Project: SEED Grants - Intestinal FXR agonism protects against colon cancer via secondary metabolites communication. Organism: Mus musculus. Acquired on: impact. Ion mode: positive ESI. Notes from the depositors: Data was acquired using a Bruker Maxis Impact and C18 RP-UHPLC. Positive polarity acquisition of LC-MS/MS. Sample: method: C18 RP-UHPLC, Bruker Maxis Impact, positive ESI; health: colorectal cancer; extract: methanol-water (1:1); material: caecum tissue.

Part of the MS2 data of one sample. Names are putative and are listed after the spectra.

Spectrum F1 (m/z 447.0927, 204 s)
small at m/z 242.1879	174.1537	198.9448	306.1349	80.9493	318.9067	369.1982	204.1107	133.9658	265.1403	416.6784	285.9316	238.9687	310.9585	253.0478 [C15H9O4+]	217.0789	227.0863 [C18H11+]	362.3234	296.8384	385.3052	328.9739	345.0872	321.9970	405.2610	194.9478.
medium at m/z 287.0331	331.2047.
large at m/z 271.0582 [C15H11O5+].
Spectrum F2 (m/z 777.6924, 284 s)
small at m/z 379.9528	258.1431	201.1220	591.7452	120.0833	587.7701	184.0737	726.4250	295.1403	262.1215	488.2133	215.1351	350.9757	341.1801	141.0636	217.1260	718.6597	733.6788	602.4029	604.8396	721.5587	166.0633	609.0436	215.2442.
medium at m/z 604.7854	633.7593	732.6872.
large at m/z 731.6860 [C46H92NaO4+ loss of CH2O2].
Spectrum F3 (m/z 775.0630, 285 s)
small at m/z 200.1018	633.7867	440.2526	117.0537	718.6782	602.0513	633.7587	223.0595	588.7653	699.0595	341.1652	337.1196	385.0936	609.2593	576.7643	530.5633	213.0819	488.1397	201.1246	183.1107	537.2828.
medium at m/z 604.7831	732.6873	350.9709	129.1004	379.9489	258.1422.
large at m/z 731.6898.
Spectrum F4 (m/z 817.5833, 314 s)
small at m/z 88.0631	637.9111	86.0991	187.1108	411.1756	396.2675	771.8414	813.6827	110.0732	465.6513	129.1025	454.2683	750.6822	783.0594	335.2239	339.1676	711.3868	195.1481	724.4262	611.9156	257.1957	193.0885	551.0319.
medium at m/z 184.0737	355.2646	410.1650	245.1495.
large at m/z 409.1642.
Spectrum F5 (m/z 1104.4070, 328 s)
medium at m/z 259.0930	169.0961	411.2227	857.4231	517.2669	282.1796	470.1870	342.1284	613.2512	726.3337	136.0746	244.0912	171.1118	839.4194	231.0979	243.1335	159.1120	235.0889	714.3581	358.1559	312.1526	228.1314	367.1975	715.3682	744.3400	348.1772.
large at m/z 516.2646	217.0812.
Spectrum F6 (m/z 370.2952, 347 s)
small at m/z 107.0827	194.0790	157.0477	261.9010	304.2603	310.9532	183.0042	97.1023	294.1863	311.0029	165.0785	97.0618	192.9567	167.0177	281.1154	96.0910	257.1106	248.9569	351.1642	209.1870	305.1414.
medium at m/z 144.1014 [C7H14NO2+]	311.2283	135.1176 [C10H15+]	93.0706 [C7H9+]	192.1881.
large at m/z 85.0290 [C4H5O2+]	370.2934 [precursor].
Spectrum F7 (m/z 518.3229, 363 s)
small at m/z 125.0002 [C2H6O4P+]	185.0759	500.3112.
medium at m/z 104.1075 [C5H14NO+]	518.3224 [precursor].
large at m/z 184.0721.
Spectrum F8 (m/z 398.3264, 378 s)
small at m/z 121.1029	144.1012 [C7H14NO2+]	237.2216 [C16H29O+]	297.2953	219.2088 [C16H27+]	86.0352	95.0867	163.1450	93.0723	340.2600	109.0990	357.2304	379.3131	255.1613	139.1418	292.9903	135.1207	396.3696	264.2628	185.0253	167.1411	222.9338	95.1029	216.9815.
medium at m/z 85.0289 [C4H5O2+]	296.2972	339.2519 [C20H35O4+ loss of C3H9N].
large at m/z 398.3266 [precursor].
Spectrum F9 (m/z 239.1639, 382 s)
small at m/z 109.0639 [C7H9O+]	193.1585 [C13H21O+ loss of CH2O2]	137.0945	147.0797	107.0539	109.1013.
medium at m/z 123.0795 [C8H11O+]	180.1465.
large at m/z 179.1427 [C12H19O+ loss of C2H4O2].
Spectrum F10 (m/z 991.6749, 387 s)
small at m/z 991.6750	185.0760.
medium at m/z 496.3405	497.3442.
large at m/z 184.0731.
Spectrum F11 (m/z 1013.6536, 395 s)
small at m/z 460.2498	520.3332.
medium at m/z 459.2473	184.0727	496.3392	519.3249	104.1071 [C5H14NO+]	522.3548	1013.6536 [precursor].
large at m/z 518.3205.
Spectrum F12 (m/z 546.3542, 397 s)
small at m/z 340.2917	185.0746	544.3378	124.9982	486.2626	528.3450	258.1109	164.9883.
medium at m/z 339.2882 [C21H39O3+]	146.9809	104.1074 [C5H14NO+]	485.2618	546.3544 [precursor].
large at m/z 184.0727.

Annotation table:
F1 (447.0927): The ion is C21H19O11+. Likely class: Flavonoids.
Chance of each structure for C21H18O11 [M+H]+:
baicalin, O=C(O)C1OC(Oc2cc3oc(-c4ccccc4)cc(=O)c3c(O)c2O)C(O)C(O)C1O 12%
not listed 88%
F2 (777.6924): The ion is C47H94NaO6+.
F3 (775.0630): Unassigned.
F4 (817.5833): No annotation.
F5 (1104.4070): No annotation.
F6 (370.2952): The ion is C21H40NO4+.
F7 (518.3229): Level 3: LPC 18:3 | C26H48NO7P | [M+H]+.
F8 (398.3264): Lipid: CAR 16:1 (C23H43NO4, [M+H]+).
F9 (239.1639): Ion C14H23O3+, likely [M+H]+ of C14H22O3; structure open.
Chance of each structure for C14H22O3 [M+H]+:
3,4-Dimethyl-5-pentyl-2-furanpropanoic acid, CCCCCc1oc(CCC(=O)O)c(C)c1C 25%
not listed 75%
F10 (991.6749): The ion is C48H101N2O14P2+.
F11 (1013.6536): The ion is C48H100N2NaO14P2+. Likely class: Glycerophospholipids.
F12 (546.3542): The ion is C28H53NO7P+.
